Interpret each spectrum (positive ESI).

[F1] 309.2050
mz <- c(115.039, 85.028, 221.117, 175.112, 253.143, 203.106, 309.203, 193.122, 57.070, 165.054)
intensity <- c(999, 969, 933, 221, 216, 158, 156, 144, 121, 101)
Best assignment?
Ion formula C18H29O4+; adduct and structure open. RT = 18.4 min.
Assigned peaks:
  309.203: precursor
  253.143: C14H21O4+ (C4H8 lost)
  221.117: C13H17O3+ (C5H12O lost)
  193.122: C12H17O2+
  175.112: C12H15O+
  165.054: C9H9O3+
  115.039: C5H7O3+
  85.028: C4H5O2+
  57.070: C4H9+

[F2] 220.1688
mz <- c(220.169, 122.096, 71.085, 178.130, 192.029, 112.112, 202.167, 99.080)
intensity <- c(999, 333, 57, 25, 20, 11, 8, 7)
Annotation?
Ion C14H22NO+, likely [M+H]+ of C14H21NO; structure open. RT = 18.5 min.
Assigned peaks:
  220.169: precursor
  122.096: C8H12N+ (C6H10O lost)
  71.085: C5H11+
Candidates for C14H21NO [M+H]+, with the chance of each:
  N-(4-ethylphenyl)-2,3-dimethylbutanamide, CCc1ccc(NC(=O)C(C)C(C)C)cc1 0.15
  CCc1ccccc1NC(=O)C(C)C(C)C (in silico) 0.06
  something else 0.79

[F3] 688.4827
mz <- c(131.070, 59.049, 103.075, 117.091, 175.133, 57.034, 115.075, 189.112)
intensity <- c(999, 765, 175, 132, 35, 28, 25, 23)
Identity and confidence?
Ion C33H70NO13+, likely [M+NH4]+ of C33H66O13; structure open. RT = 18.6 min.
Assigned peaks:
  131.070: C6H11O3+
  117.091: C6H13O2+
  103.075: C5H11O2+
  59.049: C3H7O+
Candidates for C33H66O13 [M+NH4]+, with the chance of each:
  CC(O)COC(C)COC(C)COC(C)COC(C)COC(C)COC(C)COC(C)COC(C)COC(C)COC(C)C(=O)O (in silico) 0.10
  CC(O)COC(C)COC(C)COC(C)COC(C)COC(C)COC(C)COC(C)COC(C)COC(C)COCCC(=O)O 0.08
  something else 0.82

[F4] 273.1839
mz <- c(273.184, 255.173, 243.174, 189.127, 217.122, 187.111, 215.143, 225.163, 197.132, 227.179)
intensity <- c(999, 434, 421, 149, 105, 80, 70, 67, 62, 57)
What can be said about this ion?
Ion formula C18H25O2+; adduct and structure open. RT = 18.7 min.
Assigned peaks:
  273.184: precursor
  255.173: C18H23O+ (H2O lost)
  243.174: C17H23O+ (CH2O lost)
  227.179: C17H23+ (CH2O2 lost)
  225.163: C17H21+ (CH4O2 lost)
  217.122: C14H17O2+ (C4H8 lost)
  215.143: C15H19O+ (C3H6O lost)
  197.132: C15H17+ (C3H8O2 lost)
  189.127: C13H17O+ (C5H8O lost)
  187.111: C13H15O+ (C5H10O lost)

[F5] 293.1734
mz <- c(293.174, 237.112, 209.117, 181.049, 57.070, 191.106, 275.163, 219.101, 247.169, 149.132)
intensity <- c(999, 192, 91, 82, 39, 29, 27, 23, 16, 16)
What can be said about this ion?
Ion formula C17H25O4+; adduct and structure open. RT = 18.7 min.
Assigned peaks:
  293.174: precursor
  275.163: C17H23O3+ (H2O lost)
  247.169: C16H23O2+ (CH2O2 lost)
  237.112: C13H17O4+ (C4H8 lost)
  219.101: C13H15O3+ (C4H10O lost)
  209.117: C12H17O3+ (C5H8O lost)
  191.106: C12H15O2+
  181.049: C9H9O4+
  149.132: C11H17+
  57.070: C4H9+

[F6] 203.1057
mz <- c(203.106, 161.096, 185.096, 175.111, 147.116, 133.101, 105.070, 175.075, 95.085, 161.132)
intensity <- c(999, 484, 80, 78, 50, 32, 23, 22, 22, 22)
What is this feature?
Ion formula C13H15O2+; adduct and structure open. RT = 18.8 min.
Assigned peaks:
  203.106: precursor
  185.096: C13H13O+ (H2O lost)
  175.111: C12H15O+ (CO lost)
  175.075: C11H11O2+ (C2H4 lost)
  161.096: C11H13O+ (C2H2O lost)
  147.116: C11H15+ (C2O2 lost)
  133.101: C10H13+ (C3H2O2 lost)
  105.070: C8H9+ (C5H6O2 lost)
  95.085: C7H11+

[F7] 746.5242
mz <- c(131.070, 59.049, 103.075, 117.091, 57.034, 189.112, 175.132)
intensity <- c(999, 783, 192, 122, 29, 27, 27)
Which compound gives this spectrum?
Ion C36H76NO14+, likely [M+NH4]+ of C36H72O14; structure open. RT = 19.0 min.
Assigned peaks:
  131.070: C6H11O3+
  117.091: C6H13O2+
  103.075: C5H11O2+
  59.049: C3H7O+
Candidates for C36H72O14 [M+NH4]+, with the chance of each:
  CC(O)COC(C)COC(C)COC(C)COC(C)COC(C)COC(C)COC(C)COC(C)COC(C)COC(C)COCCC(=O)O 0.16
  something else 0.84

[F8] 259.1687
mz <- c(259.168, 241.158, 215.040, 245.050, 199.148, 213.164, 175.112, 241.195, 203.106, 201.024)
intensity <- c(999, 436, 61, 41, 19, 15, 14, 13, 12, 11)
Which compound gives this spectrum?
Tentative composition C17H23O2+. RT = 19.0 min.
Assigned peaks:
  259.168: precursor
  241.158: C17H21O+ (H2O lost)
  199.148: C15H19+ (C2H4O2 lost)

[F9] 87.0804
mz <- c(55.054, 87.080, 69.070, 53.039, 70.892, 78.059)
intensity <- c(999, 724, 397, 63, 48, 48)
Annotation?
Ion C5H11O+, likely [M+H]+ of C5H10O; structure open. RT = 19.2 min.
Assigned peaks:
  87.080: precursor
  69.070: C5H9+ (H2O lost)
  55.054: C4H7+ (CH4O lost)
  53.039: C4H5+ (CH6O lost)
Candidates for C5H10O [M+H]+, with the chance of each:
  Pentanal, CCCCC=O 0.06
  2-Pentanone, CCCC(C)=O 0.05
  Isovaleraldehyde, CC(C)CC=O 0.05
  something else 0.84

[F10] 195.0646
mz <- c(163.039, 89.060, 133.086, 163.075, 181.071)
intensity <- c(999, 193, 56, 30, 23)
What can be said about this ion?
Ion C10H11O4+, likely [M+H]+ of C10H10O4; structure open. Class: Benzene and substituted derivatives. RT = 19.3 min.
Assigned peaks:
  163.039: C9H7O3+ (CH4O lost)
Candidates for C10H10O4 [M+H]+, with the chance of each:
  Dimethyl phthalate, COC(=O)c1ccccc1C(=O)OC 0.30
  something else 0.70

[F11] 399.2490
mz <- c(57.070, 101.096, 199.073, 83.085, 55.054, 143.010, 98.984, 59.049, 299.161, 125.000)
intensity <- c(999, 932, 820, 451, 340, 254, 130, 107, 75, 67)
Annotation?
Level 2: Tri(butoxyethyl)phosphate | C18H39O7P | [M+H]+ | CCCCOCCOP(=O)(OCCOCCCC)OCCOCCCC Regioisomers cannot be ruled out by MS2. RT = 19.3 min.
Assigned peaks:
  299.161: C12H28O6P+
  199.073: C6H16O5P+
  143.010: C2H8O5P+
  125.000: C2H6O4P+
  101.096: C6H13O+
  98.984: H4O4P+
  83.085: C6H11+
  59.049: C3H7O+
  57.070: C4H9+
  55.054: C4H7+

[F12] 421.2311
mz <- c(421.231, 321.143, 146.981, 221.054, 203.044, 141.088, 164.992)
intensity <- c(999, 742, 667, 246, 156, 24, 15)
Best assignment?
Ion C18H39NaO7P+, likely [M+Na]+ of C18H39O7P; structure open. RT = 19.3 min.
Assigned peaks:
  421.231: precursor
  321.143: C12H27NaO6P+
  221.054: C6H15NaO5P+
  203.044: C6H13NaO4P+
  146.981: C2H5NaO4P+
Candidates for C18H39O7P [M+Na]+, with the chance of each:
  Tri(butoxyethyl)phosphate, CCCCOCCOP(=O)(OCCOCCCC)OCCOCCCC 0.17
  something else 0.83

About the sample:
MS platform: Q Exactive HF
Preparation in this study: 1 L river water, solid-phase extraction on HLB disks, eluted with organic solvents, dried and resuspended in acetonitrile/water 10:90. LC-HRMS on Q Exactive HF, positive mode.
Setting: river, Luxembourg monitoring
Method: LC-HRMS Q Exactive HF, positive mode
Extract: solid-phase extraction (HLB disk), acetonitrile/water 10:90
Material: river surface water
Study: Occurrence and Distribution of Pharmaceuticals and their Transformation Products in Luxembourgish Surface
